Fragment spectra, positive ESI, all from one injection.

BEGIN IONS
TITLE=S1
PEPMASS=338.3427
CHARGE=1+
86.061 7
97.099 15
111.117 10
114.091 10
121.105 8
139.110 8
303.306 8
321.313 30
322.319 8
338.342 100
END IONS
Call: Ion C22H44NO+, likely [M+H]+ of C22H43NO; structure open. Class: Fatty Acyls. It comes off at 7.8 min.
Fragment ions: 86.061 C4H8NO+; 111.117 C8H15+; 114.091 C6H12NO+; 139.110 C9H15O+; 303.306 C22H39+ (H2O + NH3 lost); 321.313 C22H41O+ (NH3 lost); 338.342 C22H44NO+ precursor

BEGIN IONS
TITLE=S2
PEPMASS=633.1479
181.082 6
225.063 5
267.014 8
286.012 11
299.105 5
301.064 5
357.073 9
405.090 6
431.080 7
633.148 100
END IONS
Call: No confident match or formula. It comes off at 7.4 min.

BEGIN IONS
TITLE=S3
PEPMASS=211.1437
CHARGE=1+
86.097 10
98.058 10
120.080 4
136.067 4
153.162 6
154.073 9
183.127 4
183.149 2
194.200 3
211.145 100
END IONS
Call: Ion C11H19N2O2+, likely [M+H]+ of C11H18N2O2; structure open. Class: Carboxylic acids and derivatives. It comes off at 7.6 min.
Fragment ions: 86.097 C5H12N+; 154.073 C7H10N2O2+•; 183.149 C10H19N2O+ (CO lost); 211.145 C11H19N2O2+ precursor
Chance of each structure for C11H18N2O2 [M+H]+: Cyclo(proline-leucine), CC(C)CC1NC(=O)C2CCCN2C1=O: 35%; something else: 65%

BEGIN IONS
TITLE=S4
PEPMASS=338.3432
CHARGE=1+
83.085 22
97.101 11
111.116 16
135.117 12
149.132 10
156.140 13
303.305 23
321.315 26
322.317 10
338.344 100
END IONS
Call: Ion C22H44NO+, likely [M+H]+ of C22H43NO; structure open. Class: Fatty Acyls. It comes off at 7.8 min.
Fragment ions: 83.085 C6H11+; 97.101 C7H13+; 111.116 C8H15+; 135.117 C10H15+; 149.132 C11H17+; 303.305 C22H39+ (H2O + NH3 lost); 321.315 C22H41O+ (NH3 lost); 338.344 C22H44NO+ precursor

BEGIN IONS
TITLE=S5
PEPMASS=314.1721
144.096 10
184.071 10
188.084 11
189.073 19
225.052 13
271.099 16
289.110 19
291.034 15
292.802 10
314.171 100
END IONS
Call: Unknown. It comes off at 3.8 min.

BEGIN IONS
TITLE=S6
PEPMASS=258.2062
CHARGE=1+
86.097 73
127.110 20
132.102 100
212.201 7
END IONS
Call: Ion C14H28NO3+, likely [M+H]+ of C14H27NO3; structure open. Class: Carboxylic acids and derivatives. It comes off at 3.8 min.
Fragment ions: 86.097 C5H12N+; 132.102 C6H14NO2+; 212.201 C13H26NO+ (CH2O2 lost)
Chance of each structure for C14H27NO3 [M+H]+: Leu-C8:0, CCCCCCCC(=O)NC(CC(C)C)C(=O)O: 14%; 3-methyl-2-(octanoylamino)pentanoic acid, CCCCCCCC(=O)NC(C(=O)O)C(C)CC (in silico): 6%; something else: 80%

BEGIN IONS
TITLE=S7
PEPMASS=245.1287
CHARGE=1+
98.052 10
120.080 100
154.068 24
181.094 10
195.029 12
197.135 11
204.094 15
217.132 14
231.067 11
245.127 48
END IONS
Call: Ion C14H17N2O2+, likely [M+H]+ of C14H16N2O2; structure open. It comes off at 4.7 min.
Fragment ions: 217.132 C13H17N2O+ (CO lost); 245.127 C14H17N2O2+ precursor
Chance of each structure for C14H16N2O2 [M+H]+: cyclo(L-Phe-D-Pro), O=C1NC(Cc2ccccc2)C(=O)N2CCCC12: 14%; CC1C(=O)N2CCCC2C(=O)N1c1ccccc1: 3%; something else: 83%

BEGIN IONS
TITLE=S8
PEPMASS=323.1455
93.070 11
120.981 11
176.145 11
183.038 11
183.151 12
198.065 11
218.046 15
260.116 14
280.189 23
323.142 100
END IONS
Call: Not annotated. It comes off at 3.8 min.

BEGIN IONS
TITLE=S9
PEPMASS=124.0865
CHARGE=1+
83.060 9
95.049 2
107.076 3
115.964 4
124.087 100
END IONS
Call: Composition C6H10N3+; not identified further. It comes off at 8.1 min.
Fragment ions: 83.060 C4H7N2+ (C2H3N lost); 95.049 C4H5N3+•; 124.087 C6H10N3+ precursor

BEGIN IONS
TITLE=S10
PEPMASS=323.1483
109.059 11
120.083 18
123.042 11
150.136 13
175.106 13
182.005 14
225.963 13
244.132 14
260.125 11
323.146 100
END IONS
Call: Unassigned. It comes off at 3.8 min.

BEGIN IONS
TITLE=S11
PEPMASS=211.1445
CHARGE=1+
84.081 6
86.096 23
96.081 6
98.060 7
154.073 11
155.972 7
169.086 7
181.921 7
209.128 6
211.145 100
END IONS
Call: Composition C11H19N2O2+; not identified further. It comes off at 6.5 min.
Fragment ions: 84.081 C5H10N+; 86.096 C5H12N+; 96.081 C6H10N+; 98.060 C5H8NO+; 154.073 C7H10N2O2+•; 211.145 C11H19N2O2+ precursor
Chance of each structure for C11H18N2O2 [M+H]+: CCCCC1NC(=O)C2CCCN2C1=O: 14%; Cyclo(proline-leucine), CC(C)CC1NC(=O)C2CCCN2C1=O: 9%; something else: 77%

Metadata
Study organism: Homo sapiens
Instrument: maXis
Study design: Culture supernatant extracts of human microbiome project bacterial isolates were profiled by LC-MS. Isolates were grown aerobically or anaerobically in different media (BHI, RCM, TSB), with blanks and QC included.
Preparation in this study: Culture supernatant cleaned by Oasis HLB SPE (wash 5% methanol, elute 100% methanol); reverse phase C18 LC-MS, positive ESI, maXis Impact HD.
This injection: setting: anaerobic; extract: SPE, 100% methanol elution; material: culture supernatant; method: C18 reverse phase, positive ESI, maXis Impact HD; strain: Megasphaera micronuciformis DNF00954; medium: tryptic soy broth
Dataset: HMP cultures full set
Tags: bacteria, cultures, gut
